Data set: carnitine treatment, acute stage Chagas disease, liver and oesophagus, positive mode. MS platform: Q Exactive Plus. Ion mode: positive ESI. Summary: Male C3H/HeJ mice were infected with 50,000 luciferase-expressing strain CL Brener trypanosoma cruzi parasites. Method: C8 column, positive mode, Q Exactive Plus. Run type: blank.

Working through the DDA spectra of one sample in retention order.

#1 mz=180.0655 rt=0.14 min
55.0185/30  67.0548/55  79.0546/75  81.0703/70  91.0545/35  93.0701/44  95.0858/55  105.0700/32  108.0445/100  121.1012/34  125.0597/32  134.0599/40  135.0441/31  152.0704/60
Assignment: Best ion formula, uncertain: C9H10NO3+.
Peaks:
m/z 55.0185 C3H3O+ (C6H7NO2 lost)
m/z 67.0548 C5H7+ (C4H3NO3 lost)
m/z 79.0546 C6H7+ (C3H3NO3 lost)
m/z 81.0703 C6H9+ (C3HNO3 lost)
m/z 91.0545 C7H7+ (C2H3NO3 lost)
m/z 93.0701 C7H9+ (C2HNO3 lost)
m/z 105.0700 C8H9+ (CHNO3 lost)
m/z 108.0445 C6H6NO+ (C3H4O2 lost)
m/z 125.0597 C7H9O2+ (C2HNO lost)
m/z 134.0599 C8H8NO+ (CH2O2 lost)
m/z 135.0441 C8H7O2+ (CH3NO lost)
m/z 152.0704 C8H10NO2+ (CO lost)
Ranked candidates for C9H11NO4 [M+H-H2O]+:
dopa, NC(Cc1ccc(O)c(O)c1)C(=O)O, p=10%
not listed, p=90%

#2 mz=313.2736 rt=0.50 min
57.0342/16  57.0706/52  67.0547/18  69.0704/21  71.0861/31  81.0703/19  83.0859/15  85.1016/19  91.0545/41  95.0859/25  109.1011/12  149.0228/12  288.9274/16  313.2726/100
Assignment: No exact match. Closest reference: MG 12:0 ([M+H-H2O]+ 257.2111), shifted by +56.0626 (+C4H8). Ion formula C19H37O3+. The link is tentative.
Peaks:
m/z 57.0342 C3H5O+
m/z 57.0706 C4H9+
m/z 67.0547 C5H7+
m/z 69.0704 C5H9+
m/z 71.0861 C5H11+
m/z 81.0703 C6H9+
m/z 83.0859 C6H11+
m/z 85.1016 C6H13+
m/z 91.0545 C7H7+
m/z 95.0859 C7H11+
m/z 109.1011 C8H13+
m/z 313.2726 precursor

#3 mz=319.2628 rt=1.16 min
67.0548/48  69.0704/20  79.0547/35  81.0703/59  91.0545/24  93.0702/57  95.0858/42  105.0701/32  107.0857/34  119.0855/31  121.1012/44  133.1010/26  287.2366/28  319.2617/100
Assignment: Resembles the [M+H-H2O]+ spectrum of FA 20:3;O (m/z 305.2475); the precursor differs by +CH2. That gives C21H35O2+. Suggests one more CH2 (methylated form or homolog). The scaffold is a hypothesis.
Peaks:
m/z 67.0548 C5H7+
m/z 69.0704 C5H9+
m/z 79.0547 C6H7+
m/z 81.0703 C6H9+
m/z 91.0545 C7H7+
m/z 93.0702 C7H9+
m/z 95.0858 C7H11+
m/z 105.0701 C8H9+
m/z 107.0857 C8H11+
m/z 119.0855 C9H11+
m/z 121.1012 C9H13+ (C12H22O2 lost)
m/z 133.1010 C10H13+ (C11H22O2 lost)
m/z 287.2366 C20H31O+ (CH4O lost)
m/z 319.2617 precursor

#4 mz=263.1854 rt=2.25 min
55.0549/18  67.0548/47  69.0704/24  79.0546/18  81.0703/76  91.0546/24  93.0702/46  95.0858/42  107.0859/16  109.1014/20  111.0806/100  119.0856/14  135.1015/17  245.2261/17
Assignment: Ion C13H27O5+, likely [M+H]+ of C13H26O5; structure open.
Peaks:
m/z 55.0549 C4H7+
m/z 67.0548 C5H7+ (C8H20O5 lost)
m/z 69.0704 C5H9+ (C8H18O5 lost)
m/z 79.0546 C6H7+ (C7H20O5 lost)
m/z 81.0703 C6H9+ (C7H18O5 lost)
m/z 91.0546 C7H7+ (C6H20O5 lost)
m/z 93.0702 C7H9+ (C6H18O5 lost)
m/z 95.0858 C7H11+ (C6H16O5 lost)
m/z 107.0859 C8H11+ (C5H16O5 lost)
m/z 109.1014 C8H13+ (C5H14O5 lost)
m/z 111.0806 C7H11O+ (C6H16O4 lost)
m/z 119.0856 C9H11+ (C4H16O5 lost)
m/z 135.1015 C6H15O3+ (C7H12O2 lost)

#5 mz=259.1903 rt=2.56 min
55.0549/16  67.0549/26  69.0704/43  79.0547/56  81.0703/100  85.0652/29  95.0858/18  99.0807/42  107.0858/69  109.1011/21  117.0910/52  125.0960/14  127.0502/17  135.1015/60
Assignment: Ion C14H27O4+, likely [M+H]+ of C14H26O4; structure open.
Peaks:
m/z 55.0549 C4H7+
m/z 67.0549 C5H7+ (C9H20O4 lost)
m/z 69.0704 C5H9+ (C9H18O4 lost)
m/z 79.0547 C6H7+ (C8H20O4 lost)
m/z 81.0703 C6H9+ (C8H18O4 lost)
m/z 85.0652 C5H9O+ (C9H18O3 lost)
m/z 95.0858 C7H11+ (C7H16O4 lost)
m/z 99.0807 C6H11O+ (C8H16O3 lost)
m/z 107.0858 C8H11+ (C6H16O4 lost)
m/z 109.1011 C8H13+ (C6H14O4 lost)
m/z 117.0910 C6H13O2+ (C8H14O2 lost)
m/z 125.0960 C8H13O+ (C6H14O3 lost)
m/z 135.1015 C6H15O3+ (C8H12O lost)

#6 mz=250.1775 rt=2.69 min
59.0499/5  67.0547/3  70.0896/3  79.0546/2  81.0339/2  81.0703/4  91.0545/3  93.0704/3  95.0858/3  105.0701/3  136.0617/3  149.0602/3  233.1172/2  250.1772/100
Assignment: The ion is C13H25NNaO2+. Another ion of the same compound would help confirm this.
Peaks:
m/z 59.0499 C3H7O+ (C10H18NNaO lost)
m/z 67.0547 C5H7+ (C8H18NNaO2 lost)
m/z 79.0546 C6H7+ (C7H18NNaO2 lost)
m/z 81.0339 C5H5O+ (C8H20NNaO lost)
m/z 81.0703 C6H9+ (C7H16NNaO2 lost)
m/z 91.0545 C7H7+ (C6H18NNaO2 lost)
m/z 93.0704 C7H9+ (C6H16NNaO2 lost)
m/z 95.0858 C7H11+ (C6H14NNaO2 lost)
m/z 105.0701 C8H9+ (C5H16NNaO2 lost)
m/z 250.1772 precursor

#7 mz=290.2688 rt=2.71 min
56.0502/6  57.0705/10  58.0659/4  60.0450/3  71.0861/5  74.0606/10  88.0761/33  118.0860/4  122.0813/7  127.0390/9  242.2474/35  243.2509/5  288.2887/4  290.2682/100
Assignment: The ion is C16H36NO3+. Likely class: Organonitrogen compounds.
Peaks:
m/z 56.0502 C3H6N+
m/z 57.0705 C4H9+
m/z 58.0659 C3H8N+
m/z 60.0450 C2H6NO+
m/z 71.0861 C5H11+
m/z 74.0606 C3H8NO+
m/z 88.0761 C4H10NO+
m/z 118.0860 C5H12NO2+ (C11H24O lost)
m/z 122.0813 C4H12NO3+ (C12H24 lost)
m/z 242.2474 C15H32NO+ (CH4O2 lost)
m/z 290.2682 precursor

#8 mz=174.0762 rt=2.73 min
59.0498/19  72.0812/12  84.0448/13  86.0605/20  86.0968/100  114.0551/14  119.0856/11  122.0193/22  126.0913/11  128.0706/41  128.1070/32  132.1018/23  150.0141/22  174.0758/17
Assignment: The ion is C7H12NO4+.
Peaks:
m/z 59.0498 C3H7O+ (C4H5NO3 lost)
m/z 72.0812 C4H10N+ (C3H2O4 lost)
m/z 84.0448 C4H6NO+ (C3H6O3 lost)
m/z 86.0605 C4H8NO+ (C3H4O3 lost)
m/z 86.0968 C5H12N+ (C2O4 lost)
m/z 114.0551 C5H8NO2+ (C2H4O2 lost)
m/z 128.0706 C6H10NO2+ (CH2O2 lost)
m/z 174.0758 precursor

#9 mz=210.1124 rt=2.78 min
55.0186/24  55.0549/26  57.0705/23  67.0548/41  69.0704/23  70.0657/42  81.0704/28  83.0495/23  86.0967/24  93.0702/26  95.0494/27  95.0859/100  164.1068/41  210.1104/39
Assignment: The ion is C11H16NO3+.
Peaks:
m/z 55.0186 C3H3O+ (C8H13NO2 lost)
m/z 55.0549 C4H7+ (C7H9NO3 lost)
m/z 57.0705 C4H9+ (C7H7NO3 lost)
m/z 67.0548 C5H7+ (C6H9NO3 lost)
m/z 69.0704 C5H9+ (C6H7NO3 lost)
m/z 70.0657 C4H8N+ (C7H8O3 lost)
m/z 81.0704 C6H9+ (C5H7NO3 lost)
m/z 83.0495 C5H7O+ (C6H9NO2 lost)
m/z 86.0967 C5H12N+ (C6H4O3 lost)
m/z 93.0702 C7H9+ (C4H7NO3 lost)
m/z 95.0494 C6H7O+ (C5H9NO2 lost)
m/z 95.0859 C7H11+ (C4H5NO3 lost)
m/z 164.1068 C10H14NO+ (CH2O2 lost)
m/z 210.1104 precursor

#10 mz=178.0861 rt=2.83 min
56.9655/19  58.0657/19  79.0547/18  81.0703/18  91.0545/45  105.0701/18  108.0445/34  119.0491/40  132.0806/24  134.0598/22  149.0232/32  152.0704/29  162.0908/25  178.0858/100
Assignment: The ion is C10H12NO2+.
Peaks:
m/z 58.0657 C3H8N+ (C7H4O2 lost)
m/z 79.0547 C6H7+ (C4H5NO2 lost)
m/z 81.0703 C6H9+ (C4H3NO2 lost)
m/z 91.0545 C7H7+ (C3H5NO2 lost)
m/z 105.0701 C8H9+ (C2H3NO2 lost)
m/z 108.0445 C6H6NO+ (C4H6O lost)
m/z 119.0491 C8H7O+ (C2H5NO lost)
m/z 132.0806 C9H10N+ (CH2O2 lost)
m/z 134.0598 C8H8NO+ (C2H4O lost)
m/z 152.0704 C8H10NO2+ (C2H2 lost)
m/z 178.0858 precursor
Ranked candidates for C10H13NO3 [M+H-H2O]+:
N-Acetyldopamine, CC(=O)NCCc1ccc(O)c(O)c1, p=17%
not listed, p=83%

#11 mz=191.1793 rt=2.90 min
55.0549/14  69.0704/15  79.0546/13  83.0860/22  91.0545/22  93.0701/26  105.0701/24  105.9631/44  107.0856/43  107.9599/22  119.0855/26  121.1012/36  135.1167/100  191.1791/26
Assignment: The ion is C14H23+. Possibly formed in the source.
Peaks:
m/z 55.0549 C4H7+ (C10H16 lost)
m/z 69.0704 C5H9+ (C9H14 lost)
m/z 79.0546 C6H7+ (C8H16 lost)
m/z 83.0860 C6H11+ (C8H12 lost)
m/z 91.0545 C7H7+ (C7H16 lost)
m/z 93.0701 C7H9+ (C7H14 lost)
m/z 105.0701 C8H9+ (C6H14 lost)
m/z 107.0856 C8H11+ (C6H12 lost)
m/z 119.0855 C9H11+ (C5H12 lost)
m/z 121.1012 C9H13+ (C5H10 lost)
m/z 135.1167 C10H15+ (C4H8 lost)
m/z 191.1791 precursor

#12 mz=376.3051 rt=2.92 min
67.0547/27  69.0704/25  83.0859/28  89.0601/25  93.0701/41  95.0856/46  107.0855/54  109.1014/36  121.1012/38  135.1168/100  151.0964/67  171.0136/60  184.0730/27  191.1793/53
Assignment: The ion is C20H42NO5+.
Peaks:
m/z 67.0547 C5H7+
m/z 69.0704 C5H9+
m/z 83.0859 C6H11+
m/z 93.0701 C7H9+
m/z 95.0856 C7H11+
m/z 107.0855 C8H11+
m/z 109.1014 C8H13+
m/z 121.1012 C9H13+
m/z 135.1168 C10H15+
m/z 151.0964 C6H15O4+
m/z 191.1793 C14H23+ (C6H19NO5 lost)

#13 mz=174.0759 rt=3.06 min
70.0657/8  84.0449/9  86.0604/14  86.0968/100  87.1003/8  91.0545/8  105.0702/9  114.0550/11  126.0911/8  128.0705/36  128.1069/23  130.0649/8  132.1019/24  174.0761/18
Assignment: The ion is C7H12NO4+.
Peaks:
m/z 70.0657 C4H8N+ (C3H4O4 lost)
m/z 84.0449 C4H6NO+ (C3H6O3 lost)
m/z 86.0604 C4H8NO+ (C3H4O3 lost)
m/z 86.0968 C5H12N+ (C2O4 lost)
m/z 114.0550 C5H8NO2+ (C2H4O2 lost)
m/z 128.0705 C6H10NO2+ (CH2O2 lost)
m/z 174.0761 precursor

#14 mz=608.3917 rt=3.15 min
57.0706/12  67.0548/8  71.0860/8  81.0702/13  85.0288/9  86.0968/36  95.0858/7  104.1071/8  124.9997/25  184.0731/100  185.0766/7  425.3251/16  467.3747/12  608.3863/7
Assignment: The ion is C30H59NO9P+. Likely class: Glycerophospholipids.
Peaks:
m/z 57.0706 C4H9+
m/z 67.0548 C5H7+
m/z 71.0860 C5H11+
m/z 81.0702 C6H9+
m/z 85.0288 C4H5O2+
m/z 86.0968 C5H12N+
m/z 95.0858 C7H11+
m/z 104.1071 C5H14NO+
m/z 124.9997 C2H6O4P+
m/z 184.0731 C5H15NO4P+
m/z 467.3747 C28H51O5+ (C2H8NO4P lost)
m/z 608.3863 precursor

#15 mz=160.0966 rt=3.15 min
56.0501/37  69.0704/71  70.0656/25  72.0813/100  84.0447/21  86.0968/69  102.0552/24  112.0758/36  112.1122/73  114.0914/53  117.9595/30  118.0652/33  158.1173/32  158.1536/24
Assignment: Ion C7H14NO3+, likely [M+H]+ of C7H13NO3; structure open.
Peaks:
m/z 56.0501 C3H6N+ (C4H8O3 lost)
m/z 69.0704 C5H9+ (C2H5NO3 lost)
m/z 70.0656 C4H8N+ (C3H6O3 lost)
m/z 72.0813 C4H10N+ (C3H4O3 lost)
m/z 84.0447 C4H6NO+ (C3H8O2 lost)
m/z 86.0968 C5H12N+ (C2H2O3 lost)
m/z 102.0552 C4H8NO2+ (C3H6O lost)
m/z 112.0758 C6H10NO+ (CH4O2 lost)
m/z 114.0914 C6H12NO+ (CH2O2 lost)

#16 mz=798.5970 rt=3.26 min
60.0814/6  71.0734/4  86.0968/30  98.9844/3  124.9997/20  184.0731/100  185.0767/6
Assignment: The ion is C45H85NO8P+. Likely class: Glycerophospholipids.
Peaks:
m/z 60.0814 C3H10N+
m/z 86.0968 C5H12N+
m/z 124.9997 C2H6O4P+
m/z 184.0731 C5H15NO4P+

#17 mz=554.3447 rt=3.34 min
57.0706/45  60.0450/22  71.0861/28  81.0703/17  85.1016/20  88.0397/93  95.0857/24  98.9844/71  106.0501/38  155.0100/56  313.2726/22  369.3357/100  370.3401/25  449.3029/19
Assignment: Lipid LPS 20:0 (C26H52NO9P, [M+H]+); chains and positions are not fixed.
Peaks:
m/z 57.0706 C4H9+
m/z 60.0450 C2H6NO+
m/z 71.0861 C5H11+
m/z 81.0703 C6H9+
m/z 85.1016 C6H13+
m/z 88.0397 C3H6NO2+
m/z 95.0857 C7H11+
m/z 98.9844 H4O4P+
m/z 106.0501 C3H8NO3+
m/z 155.0100 C3H8O5P+
m/z 369.3357 C23H45O3+ (C3H8NO6P lost)
m/z 449.3029 C23H46O6P+ (C3H7NO3 lost)

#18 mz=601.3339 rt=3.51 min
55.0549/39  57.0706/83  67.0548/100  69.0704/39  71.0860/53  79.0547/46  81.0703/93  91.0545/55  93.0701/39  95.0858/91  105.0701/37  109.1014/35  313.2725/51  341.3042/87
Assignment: Lipid LPI 18:0 (C27H53O12P, [M+H]+); chains and positions are not fixed.
Peaks:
m/z 55.0549 C4H7+
m/z 57.0706 C4H9+
m/z 67.0548 C5H7+
m/z 69.0704 C5H9+
m/z 71.0860 C5H11+
m/z 79.0547 C6H7+
m/z 81.0703 C6H9+
m/z 91.0545 C7H7+
m/z 93.0701 C7H9+
m/z 95.0858 C7H11+
m/z 105.0701 C8H9+
m/z 109.1014 C8H13+

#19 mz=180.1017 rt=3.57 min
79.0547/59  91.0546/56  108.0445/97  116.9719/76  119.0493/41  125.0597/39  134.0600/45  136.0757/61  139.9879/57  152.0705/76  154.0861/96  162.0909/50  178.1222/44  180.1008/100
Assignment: The ion is C10H14NO2+.
Peaks:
m/z 79.0547 C6H7+ (C4H7NO2 lost)
m/z 91.0546 C7H7+ (C3H7NO2 lost)
m/z 108.0445 C6H6NO+ (C4H8O lost)
m/z 119.0493 C8H7O+ (C2H7NO lost)
m/z 125.0597 C7H9O2+ (C3H5N lost)
m/z 134.0600 C8H8NO+ (C2H6O lost)
m/z 136.0757 C8H10NO+ (C2H4O lost)
m/z 152.0705 C8H10NO2+ (C2H4 lost)
m/z 154.0861 C8H12NO2+ (C2H2 lost)
m/z 162.0909 C10H12NO+ (H2O lost)
m/z 180.1008 precursor
Ranked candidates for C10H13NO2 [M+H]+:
CC(O)=C1CC(=O)C2=C1CCCN2, p=16%
not listed, p=84%

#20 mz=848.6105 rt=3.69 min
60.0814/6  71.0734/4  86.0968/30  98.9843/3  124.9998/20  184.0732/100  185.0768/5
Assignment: Ion C49H87NO8P+, likely [M+H]+ of C49H86NO8P; structure open. Likely class: Glycerophospholipids.
Peaks:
m/z 60.0814 C3H10N+
m/z 86.0968 C5H12N+
m/z 124.9998 C2H6O4P+
m/z 184.0732 C5H15NO4P+

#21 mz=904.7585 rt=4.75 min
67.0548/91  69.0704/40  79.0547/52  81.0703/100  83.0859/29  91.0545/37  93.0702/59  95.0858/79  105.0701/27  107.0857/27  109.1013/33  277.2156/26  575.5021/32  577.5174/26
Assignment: Best ion formula, uncertain: C55H102NO8+.
Peaks:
m/z 67.0548 C5H7+
m/z 69.0704 C5H9+
m/z 79.0547 C6H7+
m/z 81.0703 C6H9+
m/z 83.0859 C6H11+
m/z 91.0545 C7H7+
m/z 93.0702 C7H9+
m/z 95.0858 C7H11+
m/z 105.0701 C8H9+
m/z 107.0857 C8H11+
m/z 109.1013 C8H13+
m/z 277.2156 C18H29O2+
m/z 575.5021 C37H67O4+

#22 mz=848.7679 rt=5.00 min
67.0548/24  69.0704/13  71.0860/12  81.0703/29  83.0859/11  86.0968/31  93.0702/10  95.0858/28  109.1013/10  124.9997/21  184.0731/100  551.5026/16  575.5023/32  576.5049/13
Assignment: The ion is best explained as C53H102NO6+.
Peaks:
m/z 67.0548 C5H7+
m/z 69.0704 C5H9+
m/z 71.0860 C5H11+
m/z 81.0703 C6H9+
m/z 83.0859 C6H11+
m/z 86.0968 C5H12N+
m/z 93.0702 C7H9+
m/z 95.0858 C7H11+
m/z 109.1013 C8H13+
m/z 184.0731 C9H12O4+•
m/z 551.5026 C35H67O4+
m/z 575.5023 C37H67O4+

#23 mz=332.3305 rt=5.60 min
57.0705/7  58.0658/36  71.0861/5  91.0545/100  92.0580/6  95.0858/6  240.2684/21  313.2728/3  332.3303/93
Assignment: The ion is C23H42N+. Likely class: Benzene and substituted derivatives.
Peaks:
m/z 57.0705 C4H9+
m/z 58.0658 C3H8N+
m/z 71.0861 C5H11+
m/z 91.0545 C7H7+
m/z 95.0858 C7H11+
m/z 240.2684 C16H34N+ (C7H8 lost)
m/z 332.3303 precursor

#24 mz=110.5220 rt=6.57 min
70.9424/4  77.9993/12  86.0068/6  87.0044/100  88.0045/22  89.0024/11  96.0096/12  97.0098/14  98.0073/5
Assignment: No annotation.

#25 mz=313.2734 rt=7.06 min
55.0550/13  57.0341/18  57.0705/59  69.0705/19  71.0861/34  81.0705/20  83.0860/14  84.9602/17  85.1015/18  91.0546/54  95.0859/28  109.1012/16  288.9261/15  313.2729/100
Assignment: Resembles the [M+H-H2O]+ spectrum of MG 12:0 (m/z 257.2111); the precursor differs by +C4H8. Ion formula C19H37O3+. The link is tentative.
Peaks:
m/z 55.0550 C4H7+
m/z 57.0341 C3H5O+
m/z 57.0705 C4H9+
m/z 69.0705 C5H9+
m/z 71.0861 C5H11+
m/z 81.0705 C6H9+
m/z 83.0860 C6H11+
m/z 85.1015 C6H13+
m/z 91.0546 C7H7+
m/z 95.0859 C7H11+
m/z 109.1012 C8H13+
m/z 313.2729 precursor
